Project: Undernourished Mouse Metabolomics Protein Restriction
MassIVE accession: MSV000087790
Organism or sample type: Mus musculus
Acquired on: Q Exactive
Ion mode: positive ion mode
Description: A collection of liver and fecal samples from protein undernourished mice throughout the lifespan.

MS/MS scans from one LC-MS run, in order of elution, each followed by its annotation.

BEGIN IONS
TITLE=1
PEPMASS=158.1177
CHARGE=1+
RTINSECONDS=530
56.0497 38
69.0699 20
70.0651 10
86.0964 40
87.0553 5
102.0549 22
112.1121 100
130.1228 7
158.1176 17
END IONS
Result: Ion C8H16NO2+, likely [M+H]+ of C8H15NO2; structure open. Confidence 0.88.
Candidates for C8H15NO2 [M+H]+, with the chance of each: 2-(ethenylamino)-4-methylpentanoic acid, C=CNC(CC(C)C)C(=O)O, p=13%; 2-methyl-4-(2-methylpropyl)-1,3-oxazolidin-5-one, CC(C)CC1NC(C)OC1=O, p=4%; something else, p=83%
Peaks: m/z 56.0497 C3H6N+; m/z 69.0699 C5H9+ (C3H7NO2 lost); m/z 70.0651 C4H8N+ (C4H8O2 lost); m/z 86.0964 C5H12N+ (C3H4O2 lost); m/z 102.0549 C4H8NO2+ (C4H8 lost); m/z 112.1121 C7H14N+ (CH2O2 lost); m/z 130.1228 C7H16NO+ (CO lost); m/z 158.1176 precursor

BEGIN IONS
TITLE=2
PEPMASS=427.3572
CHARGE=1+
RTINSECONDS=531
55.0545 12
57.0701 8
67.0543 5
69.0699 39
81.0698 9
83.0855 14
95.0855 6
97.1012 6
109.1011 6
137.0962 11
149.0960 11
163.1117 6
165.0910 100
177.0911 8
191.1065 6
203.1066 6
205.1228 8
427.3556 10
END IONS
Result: Composition C29H47O2+; not identified further. Confidence 0.99.
Peaks: m/z 55.0545 C4H7+; m/z 57.0701 C4H9+; m/z 67.0543 C5H7+; m/z 69.0699 C5H9+; m/z 81.0698 C6H9+; m/z 83.0855 C6H11+; m/z 95.0855 C7H11+; m/z 97.1012 C7H13+; m/z 109.1011 C8H13+; m/z 137.0962 C9H13O+; m/z 149.0960 C10H13O+; m/z 163.1117 C11H15O+; m/z 165.0910 C10H13O2+; m/z 177.0911 C11H13O2+; m/z 191.1065 C12H15O2+; m/z 203.1066 C13H15O2+; m/z 205.1228 C13H17O2+; m/z 427.3556 precursor

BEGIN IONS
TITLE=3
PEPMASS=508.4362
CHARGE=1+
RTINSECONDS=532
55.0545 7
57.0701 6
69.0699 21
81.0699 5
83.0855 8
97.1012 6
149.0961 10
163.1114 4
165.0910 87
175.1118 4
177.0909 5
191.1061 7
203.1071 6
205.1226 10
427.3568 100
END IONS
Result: Composition C31H58NO4+; not identified further. Class: Prenol lipids. Confidence 1.00.
Peaks: m/z 55.0545 C4H7+; m/z 57.0701 C4H9+; m/z 69.0699 C5H9+; m/z 81.0699 C6H9+; m/z 83.0855 C6H11+; m/z 97.1012 C7H13+; m/z 149.0961 C10H13O+; m/z 163.1114 C11H15O+; m/z 165.0910 C10H13O2+; m/z 175.1118 C12H15O+; m/z 177.0909 C11H13O2+; m/z 191.1061 C12H15O2+; m/z 203.1071 C13H15O2+; m/z 205.1226 C13H17O2+; m/z 427.3568 C29H47O2+ (C2H11NO2 lost)

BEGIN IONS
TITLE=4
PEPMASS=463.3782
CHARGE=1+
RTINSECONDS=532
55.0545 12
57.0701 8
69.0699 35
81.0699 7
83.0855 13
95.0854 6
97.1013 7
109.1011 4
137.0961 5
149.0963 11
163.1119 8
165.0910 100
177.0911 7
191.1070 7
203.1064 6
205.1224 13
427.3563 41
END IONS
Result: Composition C29H51O4+; not identified further. Confidence 1.00.
Peaks: m/z 55.0545 C4H7+; m/z 57.0701 C4H9+; m/z 69.0699 C5H9+; m/z 81.0699 C6H9+; m/z 83.0855 C6H11+; m/z 95.0854 C7H11+; m/z 97.1013 C7H13+; m/z 109.1011 C8H13+; m/z 137.0961 C9H13O+; m/z 149.0963 C10H13O+; m/z 163.1119 C11H15O+; m/z 165.0910 C10H13O2+; m/z 177.0911 C11H13O2+; m/z 191.1070 C12H15O2+; m/z 203.1064 C13H15O2+; m/z 205.1224 C13H17O2+; m/z 427.3563 C29H47O2+ (2 H2O lost)

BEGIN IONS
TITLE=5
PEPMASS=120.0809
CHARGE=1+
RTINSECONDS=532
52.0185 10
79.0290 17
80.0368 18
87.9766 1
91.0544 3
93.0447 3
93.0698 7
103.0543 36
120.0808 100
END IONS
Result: Composition C8H10N+; not identified further. Confidence 1.00.
Peaks: m/z 52.0185 C3H2N+ (C5H8 lost); m/z 91.0544 C7H7+ (CH3N lost); m/z 93.0698 C7H9+ (HCN lost); m/z 103.0543 C8H7+ (NH3 lost); m/z 120.0808 precursor
